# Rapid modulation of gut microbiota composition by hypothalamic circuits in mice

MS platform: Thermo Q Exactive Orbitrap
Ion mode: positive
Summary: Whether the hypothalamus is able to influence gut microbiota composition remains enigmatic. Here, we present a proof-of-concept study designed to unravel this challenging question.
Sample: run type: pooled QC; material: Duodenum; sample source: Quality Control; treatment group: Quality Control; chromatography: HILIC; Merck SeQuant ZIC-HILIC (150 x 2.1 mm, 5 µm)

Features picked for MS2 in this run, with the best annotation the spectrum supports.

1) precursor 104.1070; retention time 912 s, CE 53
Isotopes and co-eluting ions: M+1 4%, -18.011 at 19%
(58.065, 999) [C3H8N+ (loss of C2H6O)];(60.081, 130) [C3H10N+ (loss of C2H4O)];(69.034, 33);(86.060, 31);(87.044, 119);(104.107, 399) [C5H14NO+ precursor]
-> Ion formula C5H14NO+; adduct and structure open. Likely class: Organonitrogen compounds.

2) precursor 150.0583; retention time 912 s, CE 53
(56.050, 999) [C3H6N+ (loss of C2H6O2S)];(61.011, 863) [C2H5S+ (loss of C3H7NO2)];(87.026, 146) [C4H7S+ (loss of CH5NO2)];(90.925, 65);(102.055, 156) [C4H8NO2+ (loss of CH4S)];(104.053, 475) [C4H10NS+ (loss of CH2O2)];(132.065, 58);(133.032, 344) [C5H9O2S+ (loss of NH3)]
-> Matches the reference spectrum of Methionine. Formula C5H11NO2S, ion [M+H]+, structure CSCCC(N)C(=O)O.

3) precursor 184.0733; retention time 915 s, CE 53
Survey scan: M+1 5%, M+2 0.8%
(56.050, 75) [C3H6N+];(58.065, 60) [C3H8N+];(60.081, 146) [C3H10N+];(71.073, 302);(86.097, 706) [C5H12N+ (loss of H3PO4)];(98.984, 633) [H4O4P+ (loss of C5H11N)];(104.107, 41) [C5H14NO+ (loss of HPO3)];(125.000, 599) [C2H6O4P+ (loss of C3H9N)];(184.074, 999) [C5H15NO4P+ precursor]
-> Ion formula C5H15NO4P+; adduct and structure open.

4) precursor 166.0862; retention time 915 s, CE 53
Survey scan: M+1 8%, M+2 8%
(78.068, 21);(79.054, 57) [C6H7+ (loss of C3H5NO2)];(91.054, 88) [C7H7+ benzyl/tropylium];(93.070, 61) [C7H9+ (loss of C2H3NO2)];(95.049, 114) [C6H7O+ (loss of C3H5NO)];(103.054, 489) [C8H7+ (loss of CH5NO2)];(105.045, 33);(120.081, 999) [C8H10N+ phenylalanine immonium];(131.050, 20);(166.085, 31) [C9H12NO2+ precursor]
-> Phenylalanine, C9H11NO2, [M+H]+, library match (level 2). SMILES NC(Cc1ccccc1)C(=O)O

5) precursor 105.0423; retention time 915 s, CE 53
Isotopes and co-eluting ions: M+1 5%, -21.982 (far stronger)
(59.069, 498);(64.016, 999) [C2H3NNa+ (loss of C2H3N)];(85.958, 174);(92.003, 286)
-> Ion formula C4H6N2Na+; adduct and structure open. This ion alone may not settle the call.

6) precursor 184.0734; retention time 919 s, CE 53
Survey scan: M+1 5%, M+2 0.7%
(72.076, 334);(87.094, 108);(87.100, 625);(98.984, 999) [H4O4P+ (loss of C5H11N)];(125.000, 565) [C2H6O4P+ (loss of C3H9N)];(126.003, 305);(145.023, 116)
-> Ion formula C5H15NO4P+; adduct and structure open. Likely class: Organonitrogen compounds.

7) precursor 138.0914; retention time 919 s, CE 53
(60.086, 96);(91.054, 194) [C7H7+ (loss of CH5NO)];(93.070, 130) [C7H9+ (loss of CH3NO)];(95.049, 305) [C6H7O+ (loss of C2H5N)];(103.054, 137) [C8H7+ (loss of H2O + NH3)];(121.065, 999) [C8H9O+ (loss of NH3)];(138.092, 183) [C8H12NO+ precursor]
-> Ion formula C8H12NO+; adduct and structure open. Likely class: Benzene and substituted derivatives.

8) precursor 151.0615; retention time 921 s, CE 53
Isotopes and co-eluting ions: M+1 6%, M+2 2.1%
(54.034, 8) [C3H4N+ (loss of C3H3N3O)];(55.030, 43) [C2H3N2+ (loss of C4H4N2O)];(63.048, 7);(67.029, 15) [C3H3N2+ (loss of C3H4N2O)];(69.045, 16) [C3H5N2+ (loss of C3H2N2O)];(79.029, 13) [C4H3N2+ (loss of C2H4N2O)];(81.045, 18) [C4H5N2+ (loss of C2H2N2O)];(82.040, 32) [C3H4N3+ (loss of C3H3NO)];(94.040, 34) [C4H4N3+ (loss of C2H3NO)];(96.056, 10) [C4H6N3+ (loss of C2HNO)];(106.040, 27) [C5H4N3+ (loss of CH3NO)];(108.056, 18) [C5H6N3+ (loss of HNCO)];(110.035, 93) [C4H4N3O+ (loss of C2H3N)];(119.035, 6) [C5H3N4+ (loss of CH4O)];(124.051, 25) [C5H6N3O+ (loss of HCN)];(126.066, 11);(128.046, 9);(133.051, 62) [C6H5N4+ (loss of H2O)];(134.036, 6) [C6H4N3O+ (loss of NH3)];(151.062, 999) [C6H7N4O+ precursor]
-> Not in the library, but it fragments like Hypoxanthine (O=c1[nH]cnc2[nH]cnc12) offset by +14.0157 = +CH2. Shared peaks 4, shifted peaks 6. Likely C6H6N4O, observed as [M+H]+. The scaffold is a hypothesis.

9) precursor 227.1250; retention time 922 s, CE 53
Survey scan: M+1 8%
(83.060, 34);(110.052, 28);(110.071, 128) [C5H8N3+];(114.066, 999) [C4H8N3O+];(220.188, 30)
-> Ion formula C8H15N6O2+; adduct and structure open.

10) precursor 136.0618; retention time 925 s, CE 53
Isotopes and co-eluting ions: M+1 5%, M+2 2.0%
(67.029, 37) [C3H3N2+ (loss of C2H3N3)];(86.012, 28);(92.024, 105) [C4H2N3+ (loss of CH4N2)];(92.030, 32);(94.040, 68) [C4H4N3+ (loss of CH2N2)];(119.036, 314) [C5H3N4+ (loss of NH3)];(136.062, 999) [C5H6N5+ precursor]
-> Ion formula C5H6N5+; adduct and structure open. Likely class: Imidazopyrimidines.

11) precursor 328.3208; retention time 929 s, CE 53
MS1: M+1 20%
(55.054, 65) [C4H7+];(57.057, 57);(57.070, 159) [C4H9+];(70.006, 56);(70.065, 103) [C4H8N+];(72.081, 999) [C4H10N+];(90.091, 162) [C4H12NO+];(92.005, 61);(155.994, 65);(174.832, 58);(179.938, 57);(229.804, 67);(283.264, 256) [C18H35O2+ (loss of C2H7N)];(328.321, 998) [C20H42NO2+ precursor]
-> Likely formula C20H41NO2 ([M+H]+, ion C20H42NO2+).
Chance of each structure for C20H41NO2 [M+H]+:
2-(dimethylamino)ethyl hexadecanoate, CCCCCCCCCCCCCCCC(=O)OCCN(C)C 0.16
1-(dimethylamino)ethyl hexadecanoate, CCCCCCCCCCCCCCCC(=O)OC(C)N(C)C 0.09
none of these 0.75

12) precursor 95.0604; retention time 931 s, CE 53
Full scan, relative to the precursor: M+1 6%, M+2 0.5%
(54.034, 999) [C3H4N+ (loss of C2H3N)];(55.042, 30);(95.061, 27) [C5H7N2+ precursor]
-> Ion formula C5H7N2+; adduct and structure open.

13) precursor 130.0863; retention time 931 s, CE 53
(57.070, 194) [C4H9+ (loss of C2H3NO2)];(70.065, 75) [C4H8N+ (loss of C2H4O2)];(71.013, 778) [C3H3O2+ (loss of C3H9N)];(74.096, 134) [C4H12N+ (loss of C2O2)];(84.081, 396) [C5H10N+ (loss of CH2O2)];(85.040, 105);(88.039, 999) [C3H6NO2+ (loss of C3H6)];(130.087, 105) [C6H12NO2+ precursor]
-> Likely formula C6H11NO2 ([M+H]+, ion C6H12NO2+).
Chance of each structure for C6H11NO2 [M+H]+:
CC(C)NC(=O)C=CO (in silico) 0.09
3-propoxyprop-2-enamide, CCCOC=CC(N)=O 0.03
3-hydroxy-N-propylprop-2-enamide, CCCNC(=O)C=CO 0.03
none of these 0.85

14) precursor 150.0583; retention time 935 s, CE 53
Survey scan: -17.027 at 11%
(56.050, 922) [C3H6N+ (loss of C2H6O2S)];(61.011, 999) [C2H5S+ (loss of C3H7NO2)];(81.068, 145);(87.027, 124) [C4H7S+ (loss of CH5NO2)];(102.055, 265) [C4H8NO2+ (loss of CH4S)];(103.943, 110);(104.053, 934) [C4H10NS+ (loss of CH2O2)];(133.032, 490) [C5H9O2S+ (loss of NH3)]
-> Methionine, C5H11NO2S, [M+H]+, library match (level 2). SMILES CSCCC(N)C(=O)O

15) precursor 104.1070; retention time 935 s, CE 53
(58.066, 999) [C3H8N+ (loss of C2H6O)];(60.081, 143) [C3H10N+ (loss of C2H4O)];(69.034, 33);(72.081, 21);(86.060, 39);(87.044, 121);(104.107, 462) [C5H14NO+ precursor]
-> Ion formula C5H14NO+; adduct and structure open.

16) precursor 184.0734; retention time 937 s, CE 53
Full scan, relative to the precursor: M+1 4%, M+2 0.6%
(56.050, 83) [C3H6N+];(58.066, 55) [C3H8N+];(60.081, 149) [C3H10N+];(70.065, 15);(71.073, 272);(86.097, 694) [C5H12N+ (loss of H3PO4)];(98.984, 639) [H4O4P+ (loss of C5H11N)];(104.107, 33) [C5H14NO+ (loss of HPO3)];(125.000, 582) [C2H6O4P+ (loss of C3H9N)];(184.074, 999) [C5H15NO4P+ precursor]
-> Ion formula C5H15NO4P+; adduct and structure open.

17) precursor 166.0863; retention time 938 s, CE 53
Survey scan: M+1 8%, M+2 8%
(53.039, 21) [C4H5+];(79.054, 45) [C6H7+ (loss of C3H5NO2)];(91.054, 63) [C7H7+ benzyl/tropylium];(93.070, 41) [C7H9+ (loss of C2H3NO2)];(95.049, 68) [C6H7O+ (loss of C3H5NO)];(103.054, 294) [C8H7+ (loss of CH5NO2)];(105.045, 24);(120.081, 999) [C8H10N+ phenylalanine immonium];(166.085, 46) [C9H12NO2+ precursor]
-> Putatively Phenylalanine (C9H11NO2, [M+H]+): NC(Cc1ccccc1)C(=O)O

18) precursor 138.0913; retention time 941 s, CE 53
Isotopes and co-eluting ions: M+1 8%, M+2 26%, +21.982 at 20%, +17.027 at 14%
(63.952, 144);(77.084, 170);(91.054, 258) [C7H7+ (loss of CH5NO)];(93.070, 285) [C7H9+ (loss of CH3NO)];(95.049, 468) [C6H7O+ (loss of C2H5N)];(96.939, 163);(96.995, 193);(103.054, 226) [C8H7+ (loss of H2O + NH3)];(109.028, 156);(111.856, 164);(121.065, 999) [C8H9O+ (loss of NH3)];(138.091, 313) [C8H12NO+ precursor]
-> Ion formula C8H12NO+; adduct and structure open. Likely class: Benzene and substituted derivatives.
